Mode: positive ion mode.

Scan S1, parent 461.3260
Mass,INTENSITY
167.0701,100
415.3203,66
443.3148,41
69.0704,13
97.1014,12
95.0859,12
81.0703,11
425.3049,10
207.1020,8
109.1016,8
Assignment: Ion formula C28H45O5+; adduct and structure open. Confidence 0.99. Observed at 8.4 min.
Peaks:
  69.0704 = C5H9+
  81.0703 = C6H9+
  95.0859 = C7H11+
  97.1014 = C7H13+
  109.1016 = C8H13+
  167.0701 = C9H11O3+
  207.1020 = C12H15O3+
  415.3203 = C27H43O3+ loss of CH2O2
  425.3049 = C28H41O3+ loss of 2 H2O
  443.3148 = C28H43O4+ loss of H2O

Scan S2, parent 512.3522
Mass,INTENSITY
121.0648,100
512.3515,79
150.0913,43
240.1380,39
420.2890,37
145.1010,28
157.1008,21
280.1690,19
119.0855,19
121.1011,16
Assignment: Precursor ion composition C35H46NO2+; no structure assigned. Observed at 7.2 min.
Peaks:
  119.0855 = C9H11+
  121.0648 = C8H9O+
  121.1011 = C9H13+
  145.1010 = C11H13+
  150.0913 = C9H12NO+
  157.1008 = C12H13+
  240.1380 = C16H18NO+
  280.1690 = C19H22NO+
  420.2890 = C28H38NO2+ loss of C7H8
  512.3515 = precursor

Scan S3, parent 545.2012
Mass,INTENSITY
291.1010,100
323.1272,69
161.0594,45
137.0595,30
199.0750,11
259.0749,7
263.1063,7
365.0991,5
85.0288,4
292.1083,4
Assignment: Ion formula C28H33O11+; adduct and structure open. Class: 2-arylbenzofuran flavonoids. Confidence 0.99. Observed at 5.1 min.
Peaks:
  137.0595 = C8H9O2+
  161.0594 = C10H9O2+
  199.0750 = C13H11O2+
  259.0749 = C18H11O2+
  263.1063 = C18H15O2+
  291.1010 = C19H15O3+
  323.1272 = C20H19O4+

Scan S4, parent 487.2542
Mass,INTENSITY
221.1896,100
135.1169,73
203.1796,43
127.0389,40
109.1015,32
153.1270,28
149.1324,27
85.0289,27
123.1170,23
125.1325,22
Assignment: Ion formula C24H39O10+; adduct and structure open. Confidence 0.94. Observed at 5.5 min.
Peaks:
  85.0289 = C4H5O2+
  109.1015 = C8H13+
  123.1170 = C9H15+
  125.1325 = C9H17+
  127.0389 = C6H7O3+
  135.1169 = C10H15+
  149.1324 = C11H17+
  153.1270 = C10H17O+
  203.1796 = C15H23+
  221.1896 = C15H25O+

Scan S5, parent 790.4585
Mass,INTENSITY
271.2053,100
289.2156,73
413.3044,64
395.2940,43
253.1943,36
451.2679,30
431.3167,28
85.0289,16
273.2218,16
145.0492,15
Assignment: Likely formula C39H64O15 ([M+NH4]+, ion C39H68NO15+). Class: Steroids and steroid derivatives. Confidence 1.00. Observed at 5.8 min.
Peaks:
  85.0289 = C4H5O2+
  145.0492 = C6H9O4+
  253.1943 = C19H25+
  271.2053 = C19H27O+
  273.2218 = C19H29O+
  289.2156 = C19H29O2+
  395.2940 = C27H39O2+
  413.3044 = C27H41O3+
  431.3167 = C27H43O4+
  451.2679 = C25H39O7+

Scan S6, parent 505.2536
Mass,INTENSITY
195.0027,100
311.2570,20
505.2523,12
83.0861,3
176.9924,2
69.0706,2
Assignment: Likely formula C22H43O9P ([M+Na]+, ion C22H43NaO9P+). Class: Glycerophospholipids. Confidence 0.97. Observed at 7.2 min.
Peaks:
  195.0027 = C3H9NaO6P+
  505.2523 = precursor

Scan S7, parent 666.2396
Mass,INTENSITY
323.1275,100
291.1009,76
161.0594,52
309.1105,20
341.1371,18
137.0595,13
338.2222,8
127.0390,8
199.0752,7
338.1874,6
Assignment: Likely formula C31H36O15 ([M+NH4]+, ion C31H40NO15+). Class: 2-arylbenzofuran flavonoids. Confidence 0.95. Observed at 5.4 min.
Peaks:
  127.0390 = C6H7O3+
  137.0595 = C8H9O2+
  161.0594 = C10H9O2+
  199.0752 = C13H11O2+
  291.1009 = C19H15O3+
  323.1275 = C20H19O4+
Possible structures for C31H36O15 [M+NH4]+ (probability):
  14% COc1cc(C2Oc3c(OC)cc(C=CCOC4OC(COC(=O)CC(=O)O)C(O)C(O)C4O)cc3C2COC(C)=O)ccc1O (in silico)
  86% something else

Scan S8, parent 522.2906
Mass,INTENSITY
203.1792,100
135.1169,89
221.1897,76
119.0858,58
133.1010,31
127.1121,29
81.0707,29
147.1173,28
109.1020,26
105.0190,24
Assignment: Likely formula C24H40O11 ([M+NH4]+, ion C24H44NO11+). Confidence 0.95. Observed at 5.1 min.
Peaks:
  81.0707 = C6H9+
  105.0190 = C3H5O4+
  109.1020 = C8H13+
  119.0858 = C9H11+
  127.1121 = C8H15O+
  133.1010 = C10H13+
  135.1169 = C10H15+
  147.1173 = C11H15+
  203.1792 = C15H23+
  221.1897 = C15H25O+

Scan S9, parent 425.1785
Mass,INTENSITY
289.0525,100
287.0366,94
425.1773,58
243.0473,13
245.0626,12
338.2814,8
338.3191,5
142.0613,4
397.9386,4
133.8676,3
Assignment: Likely formula C19H30O9 ([M+Na]+, ion C19H30NaO9+). Confidence 0.97. Observed at 6.0 min.
Peaks:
  243.0473 = C8H12NaO7+
  245.0626 = C8H14NaO7+
  287.0366 = C9H12NaO9+
  289.0525 = C9H14NaO9+
  425.1773 = precursor
Possible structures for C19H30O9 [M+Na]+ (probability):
  49% C=CC(C)(CCC=C(C)C)OC1OC(COC(=O)CC(=O)O)C(O)C(O)C1O
  18% CC(C)=CCCC(C)=CCOC1OC(COC(=O)CC(=O)O)C(O)C(O)C1O
  33% something else

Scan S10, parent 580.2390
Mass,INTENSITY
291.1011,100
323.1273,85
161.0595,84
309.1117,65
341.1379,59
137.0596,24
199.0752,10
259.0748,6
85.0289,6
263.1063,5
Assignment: Likely formula C28H34O12 ([M+NH4]+, ion C28H38NO12+). Class: 2-arylbenzofuran flavonoids. Confidence 0.99. Observed at 5.1 min.
Peaks:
  85.0289 = C4H5O2+
  137.0596 = C8H9O2+
  161.0595 = C10H9O2+
  199.0752 = C13H11O2+
  259.0748 = C18H11O2+
  263.1063 = C18H15O2+
  291.1011 = C19H15O3+
  309.1117 = C19H17O4+
  323.1273 = C20H19O4+
  341.1379 = C20H21O5+
Possible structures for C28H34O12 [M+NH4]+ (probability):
  13% COc1cc(C2Oc3c(OC)cc(C=CCO)cc3C2COC(C)=O)ccc1OC1OC(CO)C(O)C(O)C1O (in silico)
  87% something else

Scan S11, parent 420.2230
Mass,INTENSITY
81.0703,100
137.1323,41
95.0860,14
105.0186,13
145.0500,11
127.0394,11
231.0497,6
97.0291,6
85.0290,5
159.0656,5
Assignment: Likely formula C19H30O9 ([M+NH4]+, ion C19H34NO9+). Confidence 0.98. Observed at 6.2 min.
Peaks:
  81.0703 = C6H9+
  85.0290 = C4H5O2+
  95.0860 = C7H11+
  97.0291 = C5H5O2+
  105.0186 = C3H5O4+
  127.0394 = C6H7O3+
  137.1323 = C10H17+
  145.0500 = C6H9O4+
  159.0656 = C7H11O4+
  231.0497 = C9H11O7+
Possible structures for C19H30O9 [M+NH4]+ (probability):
  44% C=CC(C)(CCC=C(C)C)OC1OC(COC(=O)CC(=O)O)C(O)C(O)C1O
  33% CC(C)=CCCC(C)=CCOC1OC(COC(=O)CC(=O)O)C(O)C(O)C1O
  23% something else

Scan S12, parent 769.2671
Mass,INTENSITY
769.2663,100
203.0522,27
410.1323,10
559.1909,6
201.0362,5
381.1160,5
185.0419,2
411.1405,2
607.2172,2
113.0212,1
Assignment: Likely formula C37H46O16 ([M+Na]+, ion C37H46NaO16+). Class: Lignan glycosides. Confidence 0.93. Observed at 5.1 min.
Peaks:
  113.0212 = C3H6NaO3+
  185.0419 = C6H10NaO5+
  201.0362 = C6H10NaO6+
  203.0522 = C6H12NaO6+
  381.1160 = C16H22NaO9+
  410.1323 = C21H23NaO7+•
  411.1405 = C21H24NaO7+
  769.2663 = precursor

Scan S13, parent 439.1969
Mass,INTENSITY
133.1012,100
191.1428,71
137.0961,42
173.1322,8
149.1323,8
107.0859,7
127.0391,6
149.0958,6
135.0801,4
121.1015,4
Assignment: Ion formula C22H31O9+; adduct and structure open. Confidence 0.94. Observed at 5.2 min.
Peaks:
  107.0859 = C8H11+
  127.0391 = C6H7O3+
  133.1012 = C10H13+
  135.0801 = C9H11O+
  137.0961 = C9H13O+
  149.0958 = C10H13O+
  149.1323 = C11H17+
  173.1322 = C13H17+
  191.1428 = C13H19O+

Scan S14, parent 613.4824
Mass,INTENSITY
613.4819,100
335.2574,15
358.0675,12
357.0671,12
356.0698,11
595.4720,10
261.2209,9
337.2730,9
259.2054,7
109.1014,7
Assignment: Likely formula C39H64O5 ([M+H]+, ion C39H65O5+). Class: Glycerolipids. Confidence 0.94. Observed at 8.2 min.
Peaks:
  109.1014 = C8H13+
  259.2054 = C18H27O+
  261.2209 = C18H29O+
  335.2574 = C21H35O3+
  337.2730 = C21H37O3+
  595.4720 = C39H63O4+ loss of H2O
  613.4819 = precursor

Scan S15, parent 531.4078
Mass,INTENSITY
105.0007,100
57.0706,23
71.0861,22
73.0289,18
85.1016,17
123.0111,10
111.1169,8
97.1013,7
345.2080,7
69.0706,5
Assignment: C30H58O5S, [M+H]+: CCCCCCCCCCCCOC(=O)CCSCCC(=O)OCCCCCCC(O)CCCCC or an isomer (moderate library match). Chain isomers are possible. (Carboxylic acids and derivatives). Observed at 7.9 min.
Peaks:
  71.0861 = C5H11+
  73.0289 = C3H5O2+
  85.1016 = C6H13+
  97.1013 = C7H13+
  105.0007 = C3H5O2S+
  111.1169 = C8H15+
  123.0111 = C3H7O3S+

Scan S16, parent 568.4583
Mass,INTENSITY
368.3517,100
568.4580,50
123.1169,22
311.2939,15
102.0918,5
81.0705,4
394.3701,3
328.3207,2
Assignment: Likely formula C33H61NO6 ([M+H]+, ion C33H62NO6+). Class: Fatty Acyls. Confidence 0.96. Observed at 7.7 min.
Peaks:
  81.0705 = C6H9+
  102.0918 = C5H12NO+
  123.1169 = C9H15+
  311.2939 = C20H39O2+
  368.3517 = C23H46NO2+
  568.4580 = precursor
Possible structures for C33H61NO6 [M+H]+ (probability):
  22% CCCCCCCCCCCCCCCCCC(=O)OCCN1C(C)(C)CC(OC(=O)CCC(=O)O)CC1(C)C (in silico)
  78% something else

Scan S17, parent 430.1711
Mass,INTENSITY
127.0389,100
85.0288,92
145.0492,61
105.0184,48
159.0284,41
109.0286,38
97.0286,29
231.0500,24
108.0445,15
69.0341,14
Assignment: Likely formula C19H24O10 ([M+NH4]+, ion C19H28NO10+). Confidence 0.97. Observed at 5.5 min.
Peaks:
  69.0341 = C4H5O+
  85.0288 = C4H5O2+
  97.0286 = C5H5O2+
  105.0184 = C3H5O4+
  109.0286 = C6H5O2+
  127.0389 = C6H7O3+
  145.0492 = C6H9O4+
  159.0284 = C6H7O5+
  231.0500 = C9H11O7+
Possible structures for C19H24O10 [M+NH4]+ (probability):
  26% C=CCc1ccc(OC2OC(COC(=O)CC(=O)O)C(O)C(O)C2O)c(OC)c1
  74% something else

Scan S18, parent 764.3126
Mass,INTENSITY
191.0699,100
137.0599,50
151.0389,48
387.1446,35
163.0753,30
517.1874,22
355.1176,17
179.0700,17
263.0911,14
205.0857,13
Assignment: Likely formula C37H46O16 ([M+NH4]+, ion C37H50NO16+). Class: Lignan glycosides. Confidence 0.98. Observed at 5.1 min.
Peaks:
  137.0599 = C8H9O2+
  151.0389 = C8H7O3+
  163.0753 = C10H11O2+
  179.0700 = C10H11O3+
  191.0699 = C11H11O3+
  205.0857 = C12H13O3+
  263.0911 = C14H15O5+
  355.1176 = C20H19O6+
  387.1446 = C21H23O7+

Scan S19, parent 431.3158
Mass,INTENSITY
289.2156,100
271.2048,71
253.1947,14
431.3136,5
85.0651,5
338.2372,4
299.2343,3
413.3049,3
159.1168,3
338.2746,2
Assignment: Ion formula C27H43O4+; adduct and structure open. Confidence 1.00. Observed at 5.8 min.
Peaks:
  85.0651 = C5H9O+
  253.1947 = C19H25+
  271.2048 = C19H27O+
  289.2156 = C19H29O2+
  431.3136 = precursor

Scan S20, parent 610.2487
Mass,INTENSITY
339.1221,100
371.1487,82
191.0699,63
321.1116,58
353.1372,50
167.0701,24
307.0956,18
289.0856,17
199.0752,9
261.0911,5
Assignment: Likely formula C29H36O13 ([M+NH4]+, ion C29H40NO13+). Class: 2-arylbenzofuran flavonoids. Confidence 1.00. Observed at 5.1 min.
Peaks:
  167.0701 = C9H11O3+
  191.0699 = C11H11O3+
  199.0752 = C13H11O2+
  261.0911 = C18H13O2+
  289.0856 = C19H13O3+
  307.0956 = C19H15O4+
  321.1116 = C20H17O4+
  339.1221 = C20H19O5+
  353.1372 = C21H21O5+
  371.1487 = C21H23O6+
Possible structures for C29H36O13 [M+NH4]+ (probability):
  12% COc1cc(C2Oc3c(OC)cc(C=CCO)cc3C2COC(C)=O)cc(OC)c1OC1OC(CO)C(O)C(O)C1O (in silico)
  88% something else

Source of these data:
Source: Thunbergia mysorensis
Mass spectrometer: Orbitrap Fusion
Material: leaf
Setting: botanical garden, adult live plants
Project: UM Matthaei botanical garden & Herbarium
